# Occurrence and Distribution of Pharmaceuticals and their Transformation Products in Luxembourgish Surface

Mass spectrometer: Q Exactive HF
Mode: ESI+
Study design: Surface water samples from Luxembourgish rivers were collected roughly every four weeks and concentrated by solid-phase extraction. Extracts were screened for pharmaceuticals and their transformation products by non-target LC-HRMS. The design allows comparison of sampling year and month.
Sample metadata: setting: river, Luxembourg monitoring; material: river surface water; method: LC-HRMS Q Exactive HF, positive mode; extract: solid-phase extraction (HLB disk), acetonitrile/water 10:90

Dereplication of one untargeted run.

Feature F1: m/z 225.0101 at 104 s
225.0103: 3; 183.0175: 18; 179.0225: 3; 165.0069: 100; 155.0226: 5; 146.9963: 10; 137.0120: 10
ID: Tentative composition C7H10KN2O2S+. (p = 0.85).
Fragment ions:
  225.0103 C7H10KN2O2S+ (precursor)
  165.0069 C5H6KN2O2+ (C2H4S lost)
  155.0226 C4H8KN2O2+ (C3H2S lost)
  146.9963 C5H4KN2O+ (C2H6OS lost)
  137.0120 C4H6KN2O+ (C3H4OS lost)

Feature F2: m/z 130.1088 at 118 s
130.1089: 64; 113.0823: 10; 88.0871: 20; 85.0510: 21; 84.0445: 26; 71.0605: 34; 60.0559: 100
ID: C4H12N5+; most likely C4H11N5 as [M+H]+. No structure assigned. Class: Organonitrogen compounds. (p = 0.99).
Fragment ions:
  130.1089 C4H12N5+ (precursor)
  113.0823 C4H9N4+ (NH3 lost)
  88.0871 C3H10N3+ (CH2N2 lost)
  71.0605 C3H7N2+ (CH5N3 lost)

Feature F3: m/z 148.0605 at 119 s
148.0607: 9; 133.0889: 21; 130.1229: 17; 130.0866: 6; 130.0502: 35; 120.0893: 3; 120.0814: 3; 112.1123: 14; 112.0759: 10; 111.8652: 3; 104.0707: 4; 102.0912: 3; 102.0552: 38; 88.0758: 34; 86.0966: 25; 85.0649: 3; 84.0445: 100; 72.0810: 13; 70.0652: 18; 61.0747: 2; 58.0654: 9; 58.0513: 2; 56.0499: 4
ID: C5H10NO4+; most likely C5H9NO4 as [M+H]+. No structure assigned. (p = 0.92).
Possible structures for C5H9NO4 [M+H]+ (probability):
  glutamic acid, NC(CCC(=O)O)C(=O)O, p=0.39
  threo-beta-Methylaspartic acid, CC(C(=O)O)C(N)C(=O)O, p=0.11
  4-Hydroxyglutamate semialdehyde, NC(CC(O)C=O)C(=O)O, p=0.10
  something else, p=0.40
Fragment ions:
  148.0607 C5H10NO4+ (precursor)
  130.0502 C5H8NO3+ (H2O lost)
  104.0707 C4H10NO2+ (CO2 lost)
  102.0552 C4H8NO2+ (CH2O2 lost)
  84.0445 C4H6NO+ (CH2O2 + H2O lost)
  70.0652 C4H8N+ (CH2O4 lost)
  58.0654 C3H8N+ (C2H2O4 lost)
  56.0499 C3H6N+ (C2H4O4 lost)

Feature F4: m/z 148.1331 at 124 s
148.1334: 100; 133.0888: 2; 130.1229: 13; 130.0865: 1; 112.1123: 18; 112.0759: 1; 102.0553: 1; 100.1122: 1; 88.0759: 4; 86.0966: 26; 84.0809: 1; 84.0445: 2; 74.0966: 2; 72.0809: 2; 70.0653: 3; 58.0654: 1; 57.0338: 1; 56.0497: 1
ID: C7H18NO2+; most likely C7H17NO2 as [M+H]+. No structure assigned. Class: Organonitrogen compounds. (p = 0.99).
Possible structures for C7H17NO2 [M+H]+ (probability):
  3-[methyl(propyl)amino]propane-1,2-diol, CCCN(C)CC(O)CO, p=0.45
  something else, p=0.55
Fragment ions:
  148.1334 C7H18NO2+ (precursor)
  130.1229 C7H16NO+ (H2O lost)
  112.1123 C7H14N+ (2 H2O lost)
  100.1122 C6H14N+ (CH4O2 lost)
  88.0759 C4H10NO+ (C3H8O lost)
  86.0966 C5H12N+ (C2H6O2 lost)
  74.0966 C4H12N+ (C3H6O2 lost)
  72.0809 C4H10N+ (C3H8O2 lost)
  70.0653 C4H8N+ (C3H10O2 lost)

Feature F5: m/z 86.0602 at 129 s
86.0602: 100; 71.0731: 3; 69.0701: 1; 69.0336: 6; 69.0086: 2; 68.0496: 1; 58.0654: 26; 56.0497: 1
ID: Ion formula C4H8NO+; adduct and structure open. (p = 0.92).
Fragment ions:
  86.0602 C4H8NO+ (precursor)
  69.0336 C4H5O+ (NH3 lost)
  68.0496 C4H6N+ (H2O lost)
  58.0654 C3H8N+ (CO lost)
  56.0497 C3H6N+ (CH2O lost)

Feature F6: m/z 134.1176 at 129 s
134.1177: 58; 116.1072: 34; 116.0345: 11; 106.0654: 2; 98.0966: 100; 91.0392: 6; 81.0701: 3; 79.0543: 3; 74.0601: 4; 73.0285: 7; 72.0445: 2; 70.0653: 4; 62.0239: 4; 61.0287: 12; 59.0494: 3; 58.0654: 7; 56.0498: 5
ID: Level 3: C6H15NO2 | [M+H]+ | Diisopropanolamine or isomer | CC(O)CNCC(C)O.
Fragment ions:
  134.1177 C6H16NO2+ (precursor)
  116.1072 C6H14NO+ (H2O lost)
  98.0966 C6H12N+ (2 H2O lost)
  81.0701 C6H9+ (2 H2O + NH3 lost)
  70.0653 C4H8N+ (C2H8O2 lost)
  59.0494 C3H7O+ (C3H9NO lost)
  58.0654 C3H8N+ (C3H8O2 lost)
  56.0498 C3H6N+ (C3H10O2 lost)

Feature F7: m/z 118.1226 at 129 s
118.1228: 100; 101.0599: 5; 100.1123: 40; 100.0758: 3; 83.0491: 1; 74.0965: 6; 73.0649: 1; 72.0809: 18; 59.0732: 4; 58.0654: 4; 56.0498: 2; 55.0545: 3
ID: C6H16NO+; most likely C6H15NO as [M+H]+. No structure assigned. (p = 0.95).
Possible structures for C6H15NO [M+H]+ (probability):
  N,N-Diethylethanolamine, CCN(CC)CCO, p=0.37
  3-(ethylamino)butan-2-ol, CCNC(C)C(C)O, p=0.07
  something else, p=0.56
Fragment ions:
  118.1228 C6H16NO+ (precursor)
  100.1123 C6H14N+ (H2O lost)
  74.0965 C4H12N+ (C2H4O lost)
  72.0809 C4H10N+ (C2H6O lost)
  58.0654 C3H8N+ (C3H8O lost)
  56.0498 C3H6N+ (C3H10O lost)
  55.0545 C4H7+ (C2H9NO lost)

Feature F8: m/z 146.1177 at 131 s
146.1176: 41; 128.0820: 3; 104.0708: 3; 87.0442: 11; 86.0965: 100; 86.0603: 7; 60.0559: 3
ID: Ion formula C7H16NO2+; adduct and structure open. (p = 1.00).
Fragment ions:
  146.1176 C7H16NO2+ (precursor)
  87.0442 C4H7O2+ (C3H9N lost)
  86.0965 C5H12N+ (C2H4O2 lost)
  86.0603 C4H8NO+ (C3H8O lost)

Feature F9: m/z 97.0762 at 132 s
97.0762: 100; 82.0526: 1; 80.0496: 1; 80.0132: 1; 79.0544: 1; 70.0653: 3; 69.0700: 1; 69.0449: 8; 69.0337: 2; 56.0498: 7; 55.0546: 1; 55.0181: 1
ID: Tentative composition C5H9N2+. (p = 0.85).
Fragment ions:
  97.0762 C5H9N2+ (precursor)
  80.0496 C5H6N+ (NH3 lost)
  70.0653 C4H8N+ (HCN lost)
  69.0449 C3H5N2+ (C2H4 lost)
  56.0498 C3H6N+ (C2H3N lost)
  55.0546 C4H7+ (CH2N2 lost)

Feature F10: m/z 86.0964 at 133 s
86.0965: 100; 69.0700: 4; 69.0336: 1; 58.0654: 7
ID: Ion formula C5H12N+; adduct and structure open. Possibly formed in the source. (p = 0.99).
Fragment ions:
  86.0965 C5H12N+ (precursor)
  69.0700 C5H9+ (NH3 lost)
  58.0654 C3H8N+ (C2H4 lost)

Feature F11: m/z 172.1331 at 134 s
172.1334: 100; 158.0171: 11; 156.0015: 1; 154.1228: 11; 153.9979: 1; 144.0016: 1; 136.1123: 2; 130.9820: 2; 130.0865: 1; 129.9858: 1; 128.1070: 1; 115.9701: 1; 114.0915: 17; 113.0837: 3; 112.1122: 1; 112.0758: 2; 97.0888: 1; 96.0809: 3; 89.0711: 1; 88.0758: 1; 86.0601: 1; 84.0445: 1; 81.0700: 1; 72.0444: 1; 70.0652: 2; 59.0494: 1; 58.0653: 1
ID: Ion formula C9H18NO2+; adduct and structure open. (p = 0.97).
Fragment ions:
  172.1334 C9H18NO2+ (precursor)
  154.1228 C9H16NO+ (H2O lost)
  136.1123 C9H14N+ (2 H2O lost)
  130.0865 C6H12NO2+ (C3H6 lost)
  128.1070 C7H14NO+ (C2H4O lost)
  114.0915 C6H12NO+ (C3H6O lost)
  112.0758 C6H10NO+ (C3H8O lost)
  96.0809 C6H10N+ (C3H8O2 lost)
  88.0758 C4H10NO+ (C5H8O lost)
  84.0445 C4H6NO+ (C5H12O lost)
  81.0700 C6H9+ (C3H9NO2 lost)
  70.0652 C4H8N+ (C5H10O2 lost)
  59.0494 C3H7O+ (C6H11NO lost)

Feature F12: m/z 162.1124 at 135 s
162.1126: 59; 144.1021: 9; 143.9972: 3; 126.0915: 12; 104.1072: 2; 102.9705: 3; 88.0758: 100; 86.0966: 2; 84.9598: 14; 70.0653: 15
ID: Ion formula C7H16NO3+; adduct and structure open. Class: Carboxylic acids and derivatives. (p = 1.00).
Fragment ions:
  162.1126 C7H16NO3+ (precursor)
  144.1021 C7H14NO2+ (H2O lost)
  126.0915 C7H12NO+ (2 H2O lost)
  88.0758 C4H10NO+ (C3H6O2 lost)
  70.0653 C4H8N+ (C3H8O3 lost)

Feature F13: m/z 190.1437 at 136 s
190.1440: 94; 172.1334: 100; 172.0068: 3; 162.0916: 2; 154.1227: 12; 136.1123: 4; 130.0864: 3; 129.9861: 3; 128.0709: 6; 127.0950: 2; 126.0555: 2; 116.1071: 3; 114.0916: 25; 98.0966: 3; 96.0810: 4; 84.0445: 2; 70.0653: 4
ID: C9H20NO3+; most likely C9H19NO3 as [M+H]+. No structure assigned. (p = 0.96).
Fragment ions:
  190.1440 C9H20NO3+ (precursor)
  172.1334 C9H18NO2+ (H2O lost)
  154.1227 C9H16NO+ (2 H2O lost)
  128.0709 C6H10NO2+ (C3H10O lost)
  114.0916 C6H12NO+ (C3H8O2 lost)
  96.0810 C6H10N+ (C3H10O3 lost)
  70.0653 C4H8N+ (C5H12O3 lost)

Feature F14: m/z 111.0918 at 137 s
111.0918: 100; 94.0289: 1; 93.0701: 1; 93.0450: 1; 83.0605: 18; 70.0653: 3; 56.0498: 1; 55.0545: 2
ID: Ion formula C6H11N2+; adduct and structure open. Class: Azoles. (p = 1.00).
Fragment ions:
  111.0918 C6H11N2+ (precursor)
  83.0605 C4H7N2+ (C2H4 lost)
  70.0653 C4H8N+ (C2H3N lost)
  55.0545 C4H7+ (C2H4N2 lost)

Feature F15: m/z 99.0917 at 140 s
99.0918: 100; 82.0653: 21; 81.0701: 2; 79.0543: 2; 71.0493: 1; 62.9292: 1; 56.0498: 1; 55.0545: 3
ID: Ion formula C5H11N2+; adduct and structure open. Class: Organonitrogen compounds. (p = 1.00).
Possible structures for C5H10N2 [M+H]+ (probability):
  5-aminopentanenitrile, N#CCCCCN, p=0.44
  something else, p=0.56
Fragment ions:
  99.0918 C5H11N2+ (precursor)
  82.0653 C5H8N+ (NH3 lost)
  55.0545 C4H7+ (CH4N2 lost)

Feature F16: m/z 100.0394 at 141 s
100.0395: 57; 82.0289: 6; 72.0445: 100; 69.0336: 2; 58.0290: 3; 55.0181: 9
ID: Ion formula C4H6NO2+; adduct and structure open. (p = 1.00).
Fragment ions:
  100.0395 C4H6NO2+ (precursor)
  82.0289 C4H4NO+ (H2O lost)
  72.0445 C3H6NO+ (CO lost)
  55.0181 C3H3O+ (CH3NO lost)

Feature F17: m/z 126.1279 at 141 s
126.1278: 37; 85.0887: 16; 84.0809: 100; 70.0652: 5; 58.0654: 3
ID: Ion formula C8H16N+; adduct and structure open. (p = 1.00).
Possible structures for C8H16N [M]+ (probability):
  dimethyl-bis(prop-2-enyl)azanium, C=CC[N+](C)(C)CC=C, p=0.40
  something else, p=0.60
Fragment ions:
  126.1278 C8H16N+ (precursor)
  84.0809 C5H10N+ (C3H6 lost)
  70.0652 C4H8N+ (C4H8 lost)

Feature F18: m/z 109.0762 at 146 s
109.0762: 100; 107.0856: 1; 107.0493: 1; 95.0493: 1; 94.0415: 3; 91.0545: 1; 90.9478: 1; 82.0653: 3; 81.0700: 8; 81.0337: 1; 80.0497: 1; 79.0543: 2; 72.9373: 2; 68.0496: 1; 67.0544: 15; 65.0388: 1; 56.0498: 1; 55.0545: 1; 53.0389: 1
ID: Ion formula C6H9N2+; adduct and structure open. Class: Diazines. (p = 1.00).
Fragment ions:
  109.0762 C6H9N2+ (precursor)
  82.0653 C5H8N+ (HCN lost)
  80.0497 C5H6N+ (CH3N lost)
  68.0496 C4H6N+ (C2H3N lost)
  67.0544 C5H7+ (CH2N2 lost)
  65.0388 C5H5+ (CH4N2 lost)
  55.0545 C4H7+ (C2H2N2 lost)
  53.0389 C4H5+ (C2H4N2 lost)
